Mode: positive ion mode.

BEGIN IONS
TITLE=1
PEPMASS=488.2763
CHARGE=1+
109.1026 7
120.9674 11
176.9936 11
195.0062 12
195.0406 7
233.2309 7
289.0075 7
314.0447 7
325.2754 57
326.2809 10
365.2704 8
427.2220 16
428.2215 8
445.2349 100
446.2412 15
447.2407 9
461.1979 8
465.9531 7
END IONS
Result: Likely formula C22H44NO7P ([M+Na]+, ion C22H44NNaO7P+). Likely class: Glycerophospholipids. RT = 6.6 min.
Peak assignments: 445.2349 C20H39NaO7P+ loss of C2H5N; 427.2220 C20H37NaO6P+ loss of C2H7NO; 325.2754 C20H37O3+; 120.9674 C2H2O4P+

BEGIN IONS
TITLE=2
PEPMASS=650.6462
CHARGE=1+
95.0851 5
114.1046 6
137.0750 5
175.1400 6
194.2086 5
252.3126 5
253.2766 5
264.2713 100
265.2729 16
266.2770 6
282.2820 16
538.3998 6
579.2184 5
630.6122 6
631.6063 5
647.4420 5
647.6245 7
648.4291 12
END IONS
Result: Level 3: Cer 18:1;O2/24:0 | C42H83NO3 | [M+H]+. RT = 12.7 min.
Peak assignments: 95.0851 C7H11+

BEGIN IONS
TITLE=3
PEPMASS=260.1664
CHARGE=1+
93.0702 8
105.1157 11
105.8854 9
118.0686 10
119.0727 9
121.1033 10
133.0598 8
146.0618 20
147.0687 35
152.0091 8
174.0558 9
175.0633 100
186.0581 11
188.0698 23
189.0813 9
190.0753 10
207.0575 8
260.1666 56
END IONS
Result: Likely formula C16H21NO2 ([M+H]+, ion C16H22NO2+). Likely class: Quinolines and derivatives. RT = 11.8 min.
Peak assignments: 260.1666 precursor; 188.0698 C11H10NO2+ loss of C5H12; 174.0558 C10H8NO2+ loss of C6H14; 93.0702 C7H9+
Candidates for C16H21NO2 [M+H]+, with the chance of each: 2-heptyl-3-hydroxy-4(1H)-Quinolone, CCCCCCCc1nc2ccccc2c(O)c1O: 41%; something else: 59%

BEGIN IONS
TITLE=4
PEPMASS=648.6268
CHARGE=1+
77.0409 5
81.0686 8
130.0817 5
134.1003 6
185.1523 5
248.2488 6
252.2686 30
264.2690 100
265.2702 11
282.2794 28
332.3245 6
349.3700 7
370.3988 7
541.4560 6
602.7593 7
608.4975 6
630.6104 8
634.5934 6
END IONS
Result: Head-group and chain ions give ceramide: Cer 18:1;O2/24:1, C42H81NO3, [M+H]+. RT = 12.8 min.
Peak assignments: 282.2794 C18H36NO+; 264.2690 C18H34N+; 252.2686 C17H34N+; 185.1523 C11H21O2+; 81.0686 C6H9+

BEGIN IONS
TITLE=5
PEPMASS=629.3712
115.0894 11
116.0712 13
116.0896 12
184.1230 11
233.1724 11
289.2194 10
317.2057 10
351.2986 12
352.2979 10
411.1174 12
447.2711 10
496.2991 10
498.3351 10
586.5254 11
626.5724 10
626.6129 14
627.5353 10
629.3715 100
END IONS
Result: No annotation. RT = 11.5 min

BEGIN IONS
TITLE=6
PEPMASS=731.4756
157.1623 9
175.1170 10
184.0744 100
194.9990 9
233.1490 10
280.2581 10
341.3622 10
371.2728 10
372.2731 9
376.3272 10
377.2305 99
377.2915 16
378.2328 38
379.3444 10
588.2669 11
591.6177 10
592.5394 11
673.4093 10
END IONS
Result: No annotation. RT = 8.0 min

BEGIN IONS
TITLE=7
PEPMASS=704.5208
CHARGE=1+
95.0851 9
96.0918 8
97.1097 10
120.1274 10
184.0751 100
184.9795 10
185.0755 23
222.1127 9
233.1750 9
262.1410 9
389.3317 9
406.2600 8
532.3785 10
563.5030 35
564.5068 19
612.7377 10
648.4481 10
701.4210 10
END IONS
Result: Composition C38H75NO8P+; not identified further. Likely class: Glycerophospholipids. RT = 11.1 min.
Peak assignments: 564.5068 C32H71NO4P+; 563.5030 C36H67O4+; 532.3785 C28H55NO6P+; 233.1750 C12H25O4+; 222.1127 C12H16NO3+; 184.0751 C12H10NO+; 95.0851 C7H11+

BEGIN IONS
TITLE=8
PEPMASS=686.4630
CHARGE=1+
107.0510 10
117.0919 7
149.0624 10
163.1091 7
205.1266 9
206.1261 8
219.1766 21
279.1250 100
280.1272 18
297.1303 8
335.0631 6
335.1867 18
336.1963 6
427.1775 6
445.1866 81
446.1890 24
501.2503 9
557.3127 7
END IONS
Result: Composition C40H64NO8+; not identified further. Likely class: Benzene and substituted derivatives. RT = 9.3 min.
Peak assignments: 557.3127 C32H45O8+; 501.2503 C28H37O8+; 445.1866 C24H29O8+; 336.1963 C22H26NO2+; 335.1867 C19H27O5+; 117.0919 C6H13O2+

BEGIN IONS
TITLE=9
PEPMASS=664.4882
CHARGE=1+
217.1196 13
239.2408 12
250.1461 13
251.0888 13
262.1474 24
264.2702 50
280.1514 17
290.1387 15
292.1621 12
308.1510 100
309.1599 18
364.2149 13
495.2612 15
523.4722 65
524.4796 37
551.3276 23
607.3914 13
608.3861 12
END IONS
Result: Level 3: PE 30:0 | C35H70NO8P | [M+H]+. RT = 10.3 min.
Peak assignments: 523.4722 C33H63O4+; 364.2149 C20H30NO5+; 309.1599 C17H26O3P+; 308.1510 C16H22NO5+; 264.2702 C18H34N+

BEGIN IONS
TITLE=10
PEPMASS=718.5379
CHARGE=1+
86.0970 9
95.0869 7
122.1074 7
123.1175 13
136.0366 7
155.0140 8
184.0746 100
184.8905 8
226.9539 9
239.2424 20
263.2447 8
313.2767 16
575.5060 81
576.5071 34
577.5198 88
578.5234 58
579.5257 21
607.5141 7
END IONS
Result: Composition C39H77NO8P+; not identified further. Likely class: Glycerophospholipids. RT = 13.2 min.
Peak assignments: 578.5234 C33H73NO4P+; 577.5198 C37H69O4+; 575.5060 C37H67O4+; 123.1175 C9H15+; 95.0869 C7H11+; 86.0970 C5H12N+

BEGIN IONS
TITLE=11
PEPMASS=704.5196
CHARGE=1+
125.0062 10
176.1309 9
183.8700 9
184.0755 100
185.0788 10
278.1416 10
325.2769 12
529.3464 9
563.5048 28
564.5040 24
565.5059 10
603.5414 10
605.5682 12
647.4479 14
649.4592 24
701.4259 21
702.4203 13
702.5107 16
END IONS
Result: Ion formula probably C38H75NO8P+. Likely class: Glycerophospholipids. RT = 11.1 min.
Peak assignments: 563.5048 C36H67O4+; 184.0755 C12H10NO+

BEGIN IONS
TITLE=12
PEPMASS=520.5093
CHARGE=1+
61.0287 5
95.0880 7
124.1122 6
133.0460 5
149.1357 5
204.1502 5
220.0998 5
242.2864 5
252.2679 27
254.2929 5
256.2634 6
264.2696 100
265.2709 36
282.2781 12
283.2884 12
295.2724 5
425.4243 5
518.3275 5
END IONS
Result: [M+H-H2O]+ of Cer 18:1;O2/16:0, C34H67NO3 (rule-based lipid annotation). RT = 12.6 min.
Peak assignments: 282.2781 C18H36NO+; 264.2696 C18H34N+; 256.2634 C16H34NO+; 252.2679 C17H34N+; 242.2864 C16H36N+; 124.1122 C8H14N+; 61.0287 C2H5O2+

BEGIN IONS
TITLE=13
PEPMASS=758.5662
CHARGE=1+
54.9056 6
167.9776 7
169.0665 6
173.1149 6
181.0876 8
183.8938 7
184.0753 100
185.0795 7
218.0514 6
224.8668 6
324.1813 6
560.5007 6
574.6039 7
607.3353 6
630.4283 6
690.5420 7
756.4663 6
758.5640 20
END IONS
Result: [M+H]+ of PC 34:2, C42H80NO8P (rule-based lipid annotation). RT = 12.6 min.
Peak assignments: 758.5640 precursor; 690.5420 C38H77NO7P+ loss of C4H4O; 324.1813 C17H26NO5+; 184.0753 C12H10NO+

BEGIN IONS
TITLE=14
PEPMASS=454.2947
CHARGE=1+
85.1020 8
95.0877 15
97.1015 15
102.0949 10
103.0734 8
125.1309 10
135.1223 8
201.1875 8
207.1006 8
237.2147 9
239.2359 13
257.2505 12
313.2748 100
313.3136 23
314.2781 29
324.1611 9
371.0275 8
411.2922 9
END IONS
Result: [M+H]+ of LPE 16:0, C21H44NO7P (rule-based lipid annotation). RT = 6.6 min.
Peak assignments: 313.2748 C19H37O3+; 239.2359 C16H31O+; 207.1006 C12H15O3+; 97.1015 C7H13+; 85.1020 C6H13+

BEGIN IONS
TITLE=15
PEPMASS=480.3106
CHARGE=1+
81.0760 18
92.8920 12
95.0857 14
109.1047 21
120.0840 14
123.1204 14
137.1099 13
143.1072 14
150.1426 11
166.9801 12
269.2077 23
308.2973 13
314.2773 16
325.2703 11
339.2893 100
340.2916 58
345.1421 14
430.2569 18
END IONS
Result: LPE 18:1, C23H46NO7P, [M+H]+; lysophosphatidylethanolamine by its class-specific fragments. RT = 6.7 min.
Peak assignments: 339.2893 C21H39O3+; 308.2973 C20H38NO+; 143.1072 C8H15O2+; 95.0857 C7H11+

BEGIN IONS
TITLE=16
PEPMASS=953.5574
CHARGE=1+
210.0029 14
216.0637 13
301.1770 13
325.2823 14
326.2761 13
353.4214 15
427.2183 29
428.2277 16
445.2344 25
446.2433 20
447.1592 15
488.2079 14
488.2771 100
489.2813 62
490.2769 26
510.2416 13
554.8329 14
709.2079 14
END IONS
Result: Lipid LPE 17:1 (C22H44NO7P, [2M+Na]+); chains and positions are not fixed. Another ion of the same compound would help confirm this. RT = 6.6 min

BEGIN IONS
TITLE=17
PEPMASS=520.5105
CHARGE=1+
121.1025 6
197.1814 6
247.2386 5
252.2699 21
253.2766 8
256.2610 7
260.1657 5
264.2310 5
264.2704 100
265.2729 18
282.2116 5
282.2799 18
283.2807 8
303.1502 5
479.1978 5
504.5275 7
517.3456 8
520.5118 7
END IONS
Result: Lipid: Cer 18:1;O2/16:0 (C34H67NO3, [M+H-H2O]+). RT = 12.6 min.
Peak assignments: 520.5118 precursor; 282.2799 C18H36NO+; 264.2704 C18H34N+; 264.2310 C17H30NO+; 252.2699 C17H34N+; 121.1025 C9H13+

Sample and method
Species named by the depositors: Homo sapiens
Mass spectrometer: maXis
Preparation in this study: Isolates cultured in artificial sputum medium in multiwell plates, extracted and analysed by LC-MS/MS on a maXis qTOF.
Material: culture
Medium: artificial sputum medium
Data set: CF Strains ASM Media
Tags: Cystic Fibrosis, isolates, pathogen
Repository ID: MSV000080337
